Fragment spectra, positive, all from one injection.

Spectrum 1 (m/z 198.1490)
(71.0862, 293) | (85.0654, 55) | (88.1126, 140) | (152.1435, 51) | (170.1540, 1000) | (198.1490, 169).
Composition C11H20NO2+; not identified further. RT 4.9 min.
Peaks:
  71.0862: C5H11+
  85.0654: C5H9O+
  88.1126: C5H14N+
  152.1435: C10H18N+ (loss of CH2O2)
  170.1540: C10H20NO+ (loss of CO)
  198.1490: precursor

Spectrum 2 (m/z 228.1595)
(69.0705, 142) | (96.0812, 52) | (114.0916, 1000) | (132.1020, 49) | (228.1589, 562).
Composition C12H22NO3+; not identified further. RT 5.0 min.
Peaks:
  69.0705: C5H9+
  96.0812: C6H10N+
  114.0916: C6H12NO+
  132.1020: C6H14NO2+ (loss of C6H8O)
  228.1589: precursor

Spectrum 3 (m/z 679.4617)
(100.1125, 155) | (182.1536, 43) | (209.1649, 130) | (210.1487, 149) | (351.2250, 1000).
No annotation. RT 5.0 min.

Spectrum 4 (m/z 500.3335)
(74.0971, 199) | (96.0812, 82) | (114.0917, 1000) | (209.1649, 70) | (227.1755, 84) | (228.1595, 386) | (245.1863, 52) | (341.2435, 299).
Ion C25H46N3O7+, likely [M+H]+ of C25H45N3O7; structure open. Class: Fatty Acyls. RT 5.0 min.
Candidates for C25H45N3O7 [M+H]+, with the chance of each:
  COC(=O)CCCCC(=O)NCCCCCC(=O)NCCCCCC(=O)NCCCCCC(=O)O (in silico) 0.13
  none of these 0.87
Peaks:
  74.0971: C4H12N+
  96.0812: C6H10N+
  114.0917: C6H12NO+
  209.1649: C12H21N2O+
  227.1755: C12H23N2O2+
  228.1595: C12H22NO3+
  245.1863: C12H25N2O3+
  341.2435: C18H33N2O4+

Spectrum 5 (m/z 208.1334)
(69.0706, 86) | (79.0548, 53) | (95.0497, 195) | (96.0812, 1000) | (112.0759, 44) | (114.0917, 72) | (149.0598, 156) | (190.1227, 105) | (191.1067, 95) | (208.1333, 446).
Composition C12H18NO2+; not identified further. RT 5.1 min.
Peaks:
  69.0706: C5H9+
  79.0548: C6H7+
  95.0497: C6H7O+
  96.0812: C6H10N+
  112.0759: C6H10NO+ (loss of C6H8O)
  114.0917: C6H12NO+ (loss of C6H6O)
  149.0598: C9H9O2+ (loss of C3H9N)
  190.1227: C12H16NO+ (loss of H2O)
  191.1067: C12H15O2+ (loss of NH3)
  208.1333: precursor

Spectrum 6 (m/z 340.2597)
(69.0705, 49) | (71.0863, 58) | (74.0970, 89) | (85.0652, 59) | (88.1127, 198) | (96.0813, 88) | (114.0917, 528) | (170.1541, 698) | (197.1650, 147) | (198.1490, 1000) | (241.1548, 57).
Ion formula probably C18H34N3O3+. RT 5.1 min.
Peaks:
  69.0705: C5H9+
  71.0863: C5H11+
  74.0970: C4H12N+
  85.0652: C5H9O+
  88.1127: C5H14N+
  96.0813: C6H10N+
  114.0917: C6H12NO+
  170.1541: C10H20NO+
  197.1650: C11H21N2O+
  198.1490: C11H20NO2+
  241.1548: C12H21N2O3+ (loss of C6H13N)

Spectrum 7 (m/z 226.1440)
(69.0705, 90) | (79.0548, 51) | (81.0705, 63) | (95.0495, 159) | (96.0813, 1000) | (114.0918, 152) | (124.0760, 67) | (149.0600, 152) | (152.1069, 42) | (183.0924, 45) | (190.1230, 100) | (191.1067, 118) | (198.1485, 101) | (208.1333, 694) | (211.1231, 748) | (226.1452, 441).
Composition C12H20NO3+; not identified further. RT 5.2 min.
Peaks:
  69.0705: C5H9+
  79.0548: C6H7+
  81.0705: C6H9+
  95.0495: C6H7O+
  96.0813: C6H10N+
  114.0918: C6H12NO+
  124.0760: C7H10NO+
  149.0600: C9H9O2+ (loss of C3H11NO)
  152.1069: C9H14NO+ (loss of C3H6O2)
  190.1230: C12H16NO+ (loss of 2 H2O)
  191.1067: C12H15O2+ (loss of H2O + NH3)
  198.1485: C11H20NO2+ (loss of CO)
  208.1333: C12H18NO2+ (loss of H2O)
  226.1452: precursor

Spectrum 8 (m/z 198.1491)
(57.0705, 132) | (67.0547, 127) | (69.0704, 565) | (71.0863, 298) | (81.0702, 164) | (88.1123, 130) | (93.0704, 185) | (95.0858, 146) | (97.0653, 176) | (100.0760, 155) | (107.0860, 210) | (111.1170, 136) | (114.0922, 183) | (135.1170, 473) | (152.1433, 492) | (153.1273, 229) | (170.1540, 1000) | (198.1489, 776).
Composition C11H20NO2+; not identified further. RT 5.2 min.
Peaks:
  57.0705: C4H9+
  67.0547: C5H7+
  69.0704: C5H9+
  71.0863: C5H11+
  81.0702: C6H9+
  88.1123: C5H14N+
  93.0704: C7H9+
  95.0858: C7H11+
  97.0653: C6H9O+
  100.0760: C5H10NO+ (loss of C6H10O)
  107.0860: C8H11+ (loss of C3H9NO2)
  111.1170: C8H15+ (loss of C3H5NO2)
  114.0922: C6H12NO+ (loss of C5H8O)
  135.1170: C10H15+ (loss of CH5NO2)
  152.1433: C10H18N+ (loss of CH2O2)
  153.1273: C10H17O+ (loss of CH3NO)
  170.1540: C10H20NO+ (loss of CO)
  198.1489: precursor

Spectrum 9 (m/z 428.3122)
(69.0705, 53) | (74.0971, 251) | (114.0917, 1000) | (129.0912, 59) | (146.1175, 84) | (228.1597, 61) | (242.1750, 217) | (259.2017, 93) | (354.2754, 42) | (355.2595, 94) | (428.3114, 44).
Ion C22H42N3O5+, likely [M+H]+ of C22H41N3O5; structure open. RT 5.2 min.
Candidates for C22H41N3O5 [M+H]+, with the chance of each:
  CCC(=O)NCCCCCC(=O)NCCCCCC(=O)NCCCCCC(=O)OC (in silico) 0.17
  none of these 0.83
Peaks:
  69.0705: C5H9+
  74.0971: C4H12N+
  114.0917: C6H12NO+
  129.0912: C7H13O2+
  146.1175: C7H16NO2+
  228.1597: C12H22NO3+
  242.1750: C13H24NO3+
  259.2017: C13H27N2O3+
  354.2754: C19H36N3O3+ (loss of C3H6O2)
  355.2595: C19H35N2O4+ (loss of C3H7NO)
  428.3114: precursor

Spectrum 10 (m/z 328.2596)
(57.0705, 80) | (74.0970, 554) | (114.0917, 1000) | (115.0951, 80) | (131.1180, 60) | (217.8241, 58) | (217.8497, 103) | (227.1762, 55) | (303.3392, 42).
Composition C17H34N3O3+; not identified further. Another ion of the same compound would help confirm this. RT 5.2 min.
Peaks:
  57.0705: C4H9+
  74.0970: C4H12N+
  114.0917: C6H12NO+
  131.1180: C6H15N2O+
  227.1762: C12H23N2O2+

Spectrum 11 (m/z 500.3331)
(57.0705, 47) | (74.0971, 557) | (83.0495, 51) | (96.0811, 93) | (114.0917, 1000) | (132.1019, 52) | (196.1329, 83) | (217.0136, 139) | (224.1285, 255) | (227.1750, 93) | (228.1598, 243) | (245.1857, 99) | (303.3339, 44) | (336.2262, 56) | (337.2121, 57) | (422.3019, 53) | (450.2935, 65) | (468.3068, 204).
Ion C25H46N3O7+, likely [M+H]+ of C25H45N3O7; structure open. RT 5.2 min.
Peaks:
  57.0705: C4H9+
  74.0971: C4H12N+
  83.0495: C5H7O+
  96.0811: C6H10N+
  114.0917: C6H12NO+
  132.1019: C6H14NO2+
  196.1329: C11H18NO2+
  224.1285: C12H18NO3+
  228.1598: C12H22NO3+
  245.1857: C12H25N2O3+
  422.3019: C23H40N3O4+ (loss of C2H6O3)
  468.3068: C24H42N3O6+ (loss of CH4O)

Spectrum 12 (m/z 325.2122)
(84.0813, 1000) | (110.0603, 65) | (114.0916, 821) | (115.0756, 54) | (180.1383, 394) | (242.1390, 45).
Composition C17H29N2O4+; not identified further. Class: Fatty Acyls. RT 5.3 min.
Peaks:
  84.0813: C5H10N+
  110.0603: C6H8NO+
  114.0916: C6H12NO+
  115.0756: C6H11O2+
  180.1383: C11H18NO+
  242.1390: C12H20NO4+ (loss of C5H9N)

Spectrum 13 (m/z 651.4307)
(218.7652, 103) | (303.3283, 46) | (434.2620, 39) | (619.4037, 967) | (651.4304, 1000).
Unassigned. RT 5.3 min.

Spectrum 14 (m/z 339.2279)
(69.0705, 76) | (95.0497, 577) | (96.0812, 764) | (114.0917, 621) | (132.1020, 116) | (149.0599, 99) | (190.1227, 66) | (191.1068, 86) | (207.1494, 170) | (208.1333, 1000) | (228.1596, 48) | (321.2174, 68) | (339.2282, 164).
Composition C18H31N2O4+; not identified further. RT 5.4 min.
Peaks:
  69.0705: C5H9+
  95.0497: C6H7O+
  96.0812: C6H10N+
  114.0917: C6H12NO+
  132.1020: C6H14NO2+
  149.0599: C9H9O2+
  190.1227: C12H16NO+
  191.1068: C12H15O2+
  207.1494: C12H19N2O+
  208.1333: C12H18NO2+
  228.1596: C12H22NO3+
  321.2174: C18H29N2O3+ (loss of H2O)
  339.2282: precursor

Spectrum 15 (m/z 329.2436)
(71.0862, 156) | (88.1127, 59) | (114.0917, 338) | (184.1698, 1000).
Composition C17H33N2O4+; not identified further. RT 5.4 min.
Peaks:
  71.0862: C5H11+
  88.1127: C5H14N+
  114.0917: C6H12NO+
  184.1698: C11H22NO+

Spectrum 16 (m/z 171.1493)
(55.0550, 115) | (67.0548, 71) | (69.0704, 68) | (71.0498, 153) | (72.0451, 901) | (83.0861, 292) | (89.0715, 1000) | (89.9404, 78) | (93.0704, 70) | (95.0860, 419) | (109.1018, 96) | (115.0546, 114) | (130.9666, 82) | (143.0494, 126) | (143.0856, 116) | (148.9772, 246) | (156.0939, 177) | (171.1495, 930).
Ion C9H19N2O+, likely [M+H]+ of C9H18N2O; structure open. RT 5.6 min.
Peaks:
  55.0550: C4H7+
  67.0548: C5H7+
  69.0704: C5H9+
  71.0498: C4H7O+
  72.0451: C3H6NO+ (loss of C6H13N)
  83.0861: C6H11+ (loss of C3H8N2O)
  89.0715: C3H9N2O+ (loss of C6H10)
  93.0704: C7H9+ (loss of C2H10N2O)
  95.0860: C7H11+ (loss of C2H8N2O)
  109.1018: C8H13+ (loss of CH6N2O)
  171.1495: precursor

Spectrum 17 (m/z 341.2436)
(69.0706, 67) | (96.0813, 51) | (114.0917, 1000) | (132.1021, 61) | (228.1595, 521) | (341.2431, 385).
Composition C18H33N2O4+; not identified further. RT 5.6 min.
Peaks:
  69.0706: C5H9+
  96.0813: C6H10N+
  114.0917: C6H12NO+
  132.1021: C6H14NO2+
  228.1595: C12H22NO3+
  341.2431: precursor

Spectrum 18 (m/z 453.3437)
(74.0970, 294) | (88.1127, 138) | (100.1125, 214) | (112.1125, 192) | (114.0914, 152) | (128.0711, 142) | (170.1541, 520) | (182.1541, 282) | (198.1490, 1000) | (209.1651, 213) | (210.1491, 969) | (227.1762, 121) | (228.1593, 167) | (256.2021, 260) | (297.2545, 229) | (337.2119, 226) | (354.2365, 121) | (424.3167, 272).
Ion C24H45N4O4+, likely [M+H]+ of C24H44N4O4; structure open. Class: Lactams. RT 5.6 min.
Peaks:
  74.0970: C4H12N+
  88.1127: C5H14N+
  100.1125: C6H14N+
  112.1125: C7H14N+
  114.0914: C6H12NO+
  128.0711: C6H10NO2+
  170.1541: C10H20NO+
  182.1541: C11H20NO+
  198.1490: C11H20NO2+
  209.1651: C12H21N2O+
  210.1491: C12H20NO2+
  227.1762: C12H23N2O2+
  228.1593: C12H22NO3+
  256.2021: C13H26N3O2+
  297.2545: C17H33N2O2+

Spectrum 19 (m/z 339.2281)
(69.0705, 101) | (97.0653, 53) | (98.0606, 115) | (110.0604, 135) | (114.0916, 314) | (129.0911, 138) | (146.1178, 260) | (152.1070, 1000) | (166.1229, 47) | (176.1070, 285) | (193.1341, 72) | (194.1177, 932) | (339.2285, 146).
Composition C18H31N2O4+; not identified further. Class: Fatty Acyls. RT 5.6 min.
Peaks:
  69.0705: C5H9+
  97.0653: C6H9O+
  98.0606: C5H8NO+
  110.0604: C6H8NO+
  114.0916: C6H12NO+
  129.0911: C7H13O2+
  146.1178: C7H16NO2+
  152.1070: C9H14NO+
  166.1229: C10H16NO+
  176.1070: C11H14NO+
  193.1341: C11H17N2O+
  194.1177: C11H16NO2+
  339.2285: precursor

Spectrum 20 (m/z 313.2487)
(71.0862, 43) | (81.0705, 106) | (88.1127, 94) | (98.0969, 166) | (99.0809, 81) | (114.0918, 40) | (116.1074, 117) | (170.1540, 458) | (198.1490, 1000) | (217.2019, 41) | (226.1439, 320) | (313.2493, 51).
Ion C17H33N2O3+, likely [M+H]+ of C17H32N2O3; structure open. RT 5.7 min.
Candidates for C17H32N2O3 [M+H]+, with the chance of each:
  CCCCCNC(=O)CCCCC(=O)NCCCCCC=O (in silico) 0.11
  none of these 0.89
Peaks:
  71.0862: C5H11+
  81.0705: C6H9+
  88.1127: C5H14N+
  98.0969: C6H12N+
  99.0809: C6H11O+
  114.0918: C6H12NO+
  116.1074: C6H14NO+
  170.1540: C10H20NO+
  198.1490: C11H20NO2+
  226.1439: C12H20NO3+ (loss of C5H13N)
  313.2493: precursor

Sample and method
Source given for the study: environmental samples
Acquired on: Q Exactive HF
Preparation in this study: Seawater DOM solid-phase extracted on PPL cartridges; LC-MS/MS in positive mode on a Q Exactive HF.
Material: seawater dissolved organic matter
Extract: PPL solid-phase extraction
Method: LC-MS/MS positive mode, Q Exactive HF
Setting: incubation experiment E2
Data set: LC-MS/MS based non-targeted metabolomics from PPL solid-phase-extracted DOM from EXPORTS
